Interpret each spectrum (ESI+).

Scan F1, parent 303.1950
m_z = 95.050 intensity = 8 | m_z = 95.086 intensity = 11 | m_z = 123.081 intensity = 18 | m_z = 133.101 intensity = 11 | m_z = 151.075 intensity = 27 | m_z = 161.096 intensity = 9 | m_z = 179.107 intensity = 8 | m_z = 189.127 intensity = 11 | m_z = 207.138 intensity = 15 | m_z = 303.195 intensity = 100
Ion formula C19H27O3+; adduct and structure open. Estimated probability 1.00. Retention time: 9.9 min.

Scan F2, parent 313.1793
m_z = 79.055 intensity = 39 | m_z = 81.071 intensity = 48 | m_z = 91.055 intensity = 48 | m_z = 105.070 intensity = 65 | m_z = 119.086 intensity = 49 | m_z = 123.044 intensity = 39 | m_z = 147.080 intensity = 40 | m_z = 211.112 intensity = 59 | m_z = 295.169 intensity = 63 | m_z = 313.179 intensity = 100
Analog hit: Plomestane | C#CCC12CCC(=O)C=C1CCC1C3CCC(=O)C3(C)CCC12 | [M+H]+ | delta +1.9793 | +O -CH2. Formula C20H24O3, [M+H]+. The formula is firmer than the structure. Retention time: 9.9 min.

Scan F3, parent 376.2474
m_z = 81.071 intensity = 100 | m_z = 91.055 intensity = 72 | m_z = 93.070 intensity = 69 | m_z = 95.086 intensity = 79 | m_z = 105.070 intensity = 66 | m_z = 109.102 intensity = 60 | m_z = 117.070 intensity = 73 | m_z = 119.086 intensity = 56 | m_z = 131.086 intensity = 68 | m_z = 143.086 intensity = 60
Ion formula C22H34NO4+; adduct and structure open. Estimated probability 0.98. Retention time: 9.9 min.

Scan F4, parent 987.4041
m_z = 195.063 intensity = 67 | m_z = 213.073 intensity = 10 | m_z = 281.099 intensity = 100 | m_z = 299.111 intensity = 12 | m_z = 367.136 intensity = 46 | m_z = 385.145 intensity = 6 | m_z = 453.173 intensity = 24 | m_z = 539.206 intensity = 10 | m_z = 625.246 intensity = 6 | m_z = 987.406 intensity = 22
C44H68NaO23+; most likely C44H68O23 as [M+Na]+. No structure assigned. Likely class: Carboxylic acids and derivatives. Estimated probability 0.93. Retention time: 9.9 min.
Structure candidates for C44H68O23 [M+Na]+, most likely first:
- CC(O)CC(=O)OC(C)CC(=O)OC(C)CC(=O)OC(C)CC(=O)OC(C)CC(=O)OC(C)CC(=O)OC(C)CC(=O)OC(C)CC(=O)OC(C)CC(=O)OC(C)CC(=O)OC(C)CC(=O)O (in silico): 22%
- something else: 78%

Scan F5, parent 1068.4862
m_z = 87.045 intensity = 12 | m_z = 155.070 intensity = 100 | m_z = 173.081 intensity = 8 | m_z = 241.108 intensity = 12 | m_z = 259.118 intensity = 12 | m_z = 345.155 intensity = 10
C48H78NO25+; most likely C48H74O25 as [M+NH4]+. No structure assigned. Likely class: Carboxylic acids and derivatives. Estimated probability 0.90. Retention time: 10.0 min.
Structure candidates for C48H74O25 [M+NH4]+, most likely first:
- CC(O)CC(=O)OC(C)CC(=O)OC(C)CC(=O)OC(C)CC(=O)OC(C)CC(=O)OC(C)CC(=O)OC(C)CC(=O)OC(C)CC(=O)OC(C)CC(=O)OC(C)CC(=O)OC(C)CC(=O)OC(C)CC(=O)O (in silico): 21%
- something else: 79%

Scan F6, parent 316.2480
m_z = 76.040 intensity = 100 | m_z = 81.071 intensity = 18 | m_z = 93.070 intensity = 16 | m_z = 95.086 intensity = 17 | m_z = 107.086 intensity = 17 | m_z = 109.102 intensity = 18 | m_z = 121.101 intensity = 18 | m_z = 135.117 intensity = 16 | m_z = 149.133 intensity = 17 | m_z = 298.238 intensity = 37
Ion formula C17H34NO4+; adduct and structure open. Likely class: Carboxylic acids and derivatives. Estimated probability 1.00. Retention time: 10.1 min.

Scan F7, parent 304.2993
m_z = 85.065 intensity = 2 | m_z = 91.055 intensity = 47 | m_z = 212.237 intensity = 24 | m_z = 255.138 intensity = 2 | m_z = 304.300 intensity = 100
[M]+ of C21H38N: Benzododecinium, CCCCCCCCCCCC[N+](C)(C)Cc1ccccc1, or an isomer much like it. Estimated probability 0.94. Retention time: 10.1 min.
Structure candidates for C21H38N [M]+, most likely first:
- Benzododecinium, CCCCCCCCCCCC[N+](C)(C)Cc1ccccc1: 94%
- something else: 6%

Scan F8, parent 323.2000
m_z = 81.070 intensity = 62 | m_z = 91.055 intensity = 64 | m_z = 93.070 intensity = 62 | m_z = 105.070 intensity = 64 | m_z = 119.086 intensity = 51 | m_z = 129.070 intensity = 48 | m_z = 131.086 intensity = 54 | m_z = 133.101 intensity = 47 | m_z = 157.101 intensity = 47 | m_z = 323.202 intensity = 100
Ion formula C22H27O2+; adduct and structure open. Estimated probability 0.99. Retention time: 10.2 min.

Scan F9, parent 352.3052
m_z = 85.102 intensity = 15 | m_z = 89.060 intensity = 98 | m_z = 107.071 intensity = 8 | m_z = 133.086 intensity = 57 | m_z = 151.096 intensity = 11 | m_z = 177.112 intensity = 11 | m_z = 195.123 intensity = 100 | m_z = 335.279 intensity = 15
C18H42NO5+; most likely C18H38O5 as [M+NH4]+. No structure assigned. Likely class: Organooxygen compounds. Estimated probability 0.98. Retention time: 10.3 min.
Structure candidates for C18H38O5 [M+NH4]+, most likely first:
- 2-[2-[2-(2-decoxyethoxy)ethoxy]ethoxy]ethanol, CCCCCCCCCCOCCOCCOCCOCCO: 37%
- 2-[2-[2-[2-(8-methylnonoxy)ethoxy]ethoxy]ethoxy]ethanol, CC(C)CCCCCCCOCCOCCOCCOCCO: 5%
- something else: 58%

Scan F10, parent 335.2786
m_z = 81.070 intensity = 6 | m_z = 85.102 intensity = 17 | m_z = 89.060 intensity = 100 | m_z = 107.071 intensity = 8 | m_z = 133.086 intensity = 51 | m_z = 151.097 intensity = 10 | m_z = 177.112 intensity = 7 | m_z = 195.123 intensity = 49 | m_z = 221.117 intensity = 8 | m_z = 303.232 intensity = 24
C18H39O5+; most likely C18H38O5 as [M+H]+. No structure assigned. Likely class: Organooxygen compounds. Estimated probability 0.98. Retention time: 10.3 min.
Structure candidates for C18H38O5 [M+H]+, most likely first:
- 2-[2-[2-(2-decoxyethoxy)ethoxy]ethoxy]ethanol, CCCCCCCCCCOCCOCCOCCOCCO: 18%
- something else: 82%

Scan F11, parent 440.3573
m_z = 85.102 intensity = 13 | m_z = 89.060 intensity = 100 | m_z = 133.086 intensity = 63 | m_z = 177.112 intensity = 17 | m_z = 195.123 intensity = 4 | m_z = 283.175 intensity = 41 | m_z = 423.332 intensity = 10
C22H50NO7+; most likely C22H46O7 as [M+NH4]+. No structure assigned. Likely class: Organooxygen compounds. Estimated probability 0.98. Retention time: 10.3 min.
Structure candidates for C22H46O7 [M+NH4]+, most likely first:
- CCCCCCCCCCOCCOCCOCCOCCOCCOCCO: 45%
- CC(C)CCCCCCCOCCOCCOCCOCCOCCOCCO: 6%
- something else: 49%

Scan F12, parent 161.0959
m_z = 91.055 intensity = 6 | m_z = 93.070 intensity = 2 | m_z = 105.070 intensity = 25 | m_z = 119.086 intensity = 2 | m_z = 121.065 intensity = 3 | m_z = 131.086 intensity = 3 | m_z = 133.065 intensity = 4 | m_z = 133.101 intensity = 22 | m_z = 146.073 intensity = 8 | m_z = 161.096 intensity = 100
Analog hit: 4-Phenyl-3-buten-2-one | CC(=O)C=Cc1ccccc1 | [M+H]+ | delta +14.0157 | +CH2. That gives C11H12O ([M+H]+). Suggests one more CH2 (methylated form or homolog). The link is tentative. Retention time: 10.3 min.

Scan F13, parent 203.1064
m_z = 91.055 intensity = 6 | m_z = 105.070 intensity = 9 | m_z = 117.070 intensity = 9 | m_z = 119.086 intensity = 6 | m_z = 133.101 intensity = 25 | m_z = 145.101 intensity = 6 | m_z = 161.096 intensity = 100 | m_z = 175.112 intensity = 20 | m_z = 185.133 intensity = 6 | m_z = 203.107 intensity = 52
Ion formula C13H15O2+; adduct and structure open. Estimated probability 1.00. Retention time: 10.3 min.

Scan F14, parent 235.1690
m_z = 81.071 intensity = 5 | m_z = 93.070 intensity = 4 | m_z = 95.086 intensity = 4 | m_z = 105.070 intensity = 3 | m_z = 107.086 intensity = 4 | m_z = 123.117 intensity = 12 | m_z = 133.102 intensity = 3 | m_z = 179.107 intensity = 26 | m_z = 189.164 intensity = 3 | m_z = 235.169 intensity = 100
Ion formula C15H23O2+; adduct and structure open. Estimated probability 1.00. Retention time: 10.4 min.

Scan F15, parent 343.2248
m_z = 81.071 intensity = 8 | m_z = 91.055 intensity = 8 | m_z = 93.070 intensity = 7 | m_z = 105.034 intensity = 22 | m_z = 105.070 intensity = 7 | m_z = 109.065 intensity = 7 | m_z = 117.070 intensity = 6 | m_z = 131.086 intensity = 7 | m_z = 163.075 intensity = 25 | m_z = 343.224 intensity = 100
C20H32NaO3+ fits the precursor and fragments; [M+Na]+ of C20H32O3. Structure not assigned. Retention time: 10.4 min.

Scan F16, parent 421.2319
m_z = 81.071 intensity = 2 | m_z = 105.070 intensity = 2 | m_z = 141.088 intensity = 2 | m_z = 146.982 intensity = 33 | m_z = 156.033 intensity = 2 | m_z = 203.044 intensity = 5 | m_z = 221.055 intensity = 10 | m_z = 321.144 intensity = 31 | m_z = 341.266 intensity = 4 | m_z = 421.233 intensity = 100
C18H39NaO7P+; most likely C18H39O7P as [M+Na]+. No structure assigned. Likely class: Organic phosphoric acids and derivatives. Estimated probability 0.95. Retention time: 10.4 min.
Structure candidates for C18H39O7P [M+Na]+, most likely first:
- Tri(butoxyethyl)phosphate, CCCCOCCOP(=O)(OCCOCCCC)OCCOCCCC: 16%
- something else: 84%

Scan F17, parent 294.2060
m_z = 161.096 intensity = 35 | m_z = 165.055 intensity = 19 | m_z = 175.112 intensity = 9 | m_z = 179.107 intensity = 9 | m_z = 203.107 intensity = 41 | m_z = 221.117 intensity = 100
Ion formula C17H28NO3+; adduct and structure open. Likely class: Benzene and substituted derivatives. Estimated probability 1.00. Retention time: 10.4 min.

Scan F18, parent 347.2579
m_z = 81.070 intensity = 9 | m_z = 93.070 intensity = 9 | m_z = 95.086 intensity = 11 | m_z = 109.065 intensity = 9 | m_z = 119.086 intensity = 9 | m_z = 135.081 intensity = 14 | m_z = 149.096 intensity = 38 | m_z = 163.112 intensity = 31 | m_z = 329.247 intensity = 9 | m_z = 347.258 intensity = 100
Ion formula C22H35O3+; adduct and structure open. Estimated probability 1.00. Retention time: 10.5 min.

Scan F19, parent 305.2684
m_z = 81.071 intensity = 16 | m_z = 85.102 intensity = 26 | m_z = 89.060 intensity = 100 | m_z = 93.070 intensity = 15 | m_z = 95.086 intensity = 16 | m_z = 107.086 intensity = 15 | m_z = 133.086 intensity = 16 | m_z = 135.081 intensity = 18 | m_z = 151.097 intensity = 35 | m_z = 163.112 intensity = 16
Ion formula C17H37O4+; adduct and structure open. This ion alone may not settle the call. Estimated probability 0.97. Retention time: 10.6 min.

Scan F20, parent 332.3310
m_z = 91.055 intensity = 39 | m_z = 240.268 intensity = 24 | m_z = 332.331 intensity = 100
[M]+ of C23H42N: Benzyl-dimethyl-tetradecylammonium, CCCCCCCCCCCCCC[N+](C)(C)Cc1ccccc1, or an isomer much like it. Estimated probability 0.98. Retention time: 10.6 min.
Structure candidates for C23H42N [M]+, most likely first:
- Benzyl-dimethyl-tetradecylammonium, CCCCCCCCCCCCCC[N+](C)(C)Cc1ccccc1: 98%
- something else: 2%

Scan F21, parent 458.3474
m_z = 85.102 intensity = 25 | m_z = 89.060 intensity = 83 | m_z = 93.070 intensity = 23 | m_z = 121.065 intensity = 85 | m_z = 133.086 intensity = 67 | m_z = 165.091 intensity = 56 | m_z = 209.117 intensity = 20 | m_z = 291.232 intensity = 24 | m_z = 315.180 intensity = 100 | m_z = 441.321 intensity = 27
Ion formula C25H48NO6+; adduct and structure open. Likely class: Benzene and substituted derivatives. Estimated probability 1.00. Retention time: 10.6 min.

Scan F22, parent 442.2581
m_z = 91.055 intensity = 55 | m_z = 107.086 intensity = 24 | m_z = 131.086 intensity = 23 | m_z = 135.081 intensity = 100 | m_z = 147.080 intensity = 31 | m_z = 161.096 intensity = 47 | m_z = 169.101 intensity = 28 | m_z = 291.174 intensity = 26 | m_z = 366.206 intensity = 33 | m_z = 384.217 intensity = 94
Ion formula probably C26H36NO5+. Estimated probability 0.82. Retention time: 10.7 min.

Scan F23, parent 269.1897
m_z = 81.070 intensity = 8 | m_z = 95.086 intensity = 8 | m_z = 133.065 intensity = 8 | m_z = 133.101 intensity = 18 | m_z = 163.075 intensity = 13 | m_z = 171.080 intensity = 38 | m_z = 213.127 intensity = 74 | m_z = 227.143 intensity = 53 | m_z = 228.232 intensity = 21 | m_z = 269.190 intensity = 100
Ion formula C19H25O+; adduct and structure open. Estimated probability 1.00. Retention time: 10.7 min.

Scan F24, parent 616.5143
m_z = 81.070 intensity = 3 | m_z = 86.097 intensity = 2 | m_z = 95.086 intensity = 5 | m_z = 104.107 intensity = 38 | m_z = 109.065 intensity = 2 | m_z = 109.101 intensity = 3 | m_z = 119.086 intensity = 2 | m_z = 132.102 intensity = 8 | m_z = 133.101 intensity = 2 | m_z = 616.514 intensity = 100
Level 4: C35H70NO7+. Retention time: 10.7 min.

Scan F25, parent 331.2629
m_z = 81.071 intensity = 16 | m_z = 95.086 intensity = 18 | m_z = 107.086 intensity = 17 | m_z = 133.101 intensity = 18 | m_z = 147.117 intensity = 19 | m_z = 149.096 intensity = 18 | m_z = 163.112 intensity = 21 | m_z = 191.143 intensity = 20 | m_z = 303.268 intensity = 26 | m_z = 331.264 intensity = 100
Ion formula C22H35O2+; adduct and structure open. Estimated probability 1.00. Retention time: 10.8 min.

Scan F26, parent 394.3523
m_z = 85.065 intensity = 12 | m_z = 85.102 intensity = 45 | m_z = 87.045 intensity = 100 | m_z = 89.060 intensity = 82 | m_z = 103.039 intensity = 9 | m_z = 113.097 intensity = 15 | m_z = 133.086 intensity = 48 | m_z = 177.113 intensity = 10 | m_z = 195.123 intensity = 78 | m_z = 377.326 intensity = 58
C21H48NO5+; most likely C21H44O5 as [M+NH4]+. No structure assigned. Likely class: Organooxygen compounds. Estimated probability 0.96. Retention time: 10.8 min.
Structure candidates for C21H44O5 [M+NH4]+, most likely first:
- 2-[2-[2-(2-tridecoxyethoxy)ethoxy]ethoxy]ethanol, CCCCCCCCCCCCCOCCOCCOCCOCCO: 39%
- 2-[2-[2-[2-(11-methyldodecoxy)ethoxy]ethoxy]ethoxy]ethanol, CC(C)CCCCCCCCCCOCCOCCOCCOCCO: 11%
- CCCCCCCCCC(C)CCOCCOCCOCCOCCO (in silico): 3%
- something else: 47%

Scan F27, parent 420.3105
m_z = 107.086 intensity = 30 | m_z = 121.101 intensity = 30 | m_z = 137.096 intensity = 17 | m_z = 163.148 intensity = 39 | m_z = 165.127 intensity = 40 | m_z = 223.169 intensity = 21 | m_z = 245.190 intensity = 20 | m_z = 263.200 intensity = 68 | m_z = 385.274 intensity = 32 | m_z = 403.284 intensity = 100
Ion formula C25H42NO4+; adduct and structure open. Estimated probability 0.98. Retention time: 10.8 min.

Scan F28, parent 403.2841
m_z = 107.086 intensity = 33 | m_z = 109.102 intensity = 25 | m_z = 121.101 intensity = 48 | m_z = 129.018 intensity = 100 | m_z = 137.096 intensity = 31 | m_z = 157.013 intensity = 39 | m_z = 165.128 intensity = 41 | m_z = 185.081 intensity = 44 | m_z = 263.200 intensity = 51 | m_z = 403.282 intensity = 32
Ion formula C25H39O4+; adduct and structure open. Estimated probability 1.00. Retention time: 10.9 min.

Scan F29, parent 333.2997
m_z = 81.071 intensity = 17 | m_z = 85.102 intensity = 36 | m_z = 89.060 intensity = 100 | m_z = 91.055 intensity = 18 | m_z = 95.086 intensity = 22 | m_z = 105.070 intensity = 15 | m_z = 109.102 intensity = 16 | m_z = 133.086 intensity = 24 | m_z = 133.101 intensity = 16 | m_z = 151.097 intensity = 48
C19H41O4+; most likely C19H40O4 as [M+H]+. No structure assigned. Likely class: Organooxygen compounds. Estimated probability 0.92. Retention time: 10.9 min.
Structure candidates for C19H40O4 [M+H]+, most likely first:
- 2-[2-(2-tridecoxyethoxy)ethoxy]ethanol, CCCCCCCCCCCCCOCCOCCOCCO: 51%
- something else: 49%

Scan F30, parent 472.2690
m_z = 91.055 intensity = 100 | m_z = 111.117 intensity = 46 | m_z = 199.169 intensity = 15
Ion formula C27H38NO6+; adduct and structure open. Likely class: Benzene and substituted derivatives. Estimated probability 1.00. Retention time: 10.9 min.

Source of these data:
Source given for the study: environmental samples
Instrument: Q Exactive
Sample metadata: method: DDA acquisition, positive mode; material: seawater dissolved organic matter
Dataset: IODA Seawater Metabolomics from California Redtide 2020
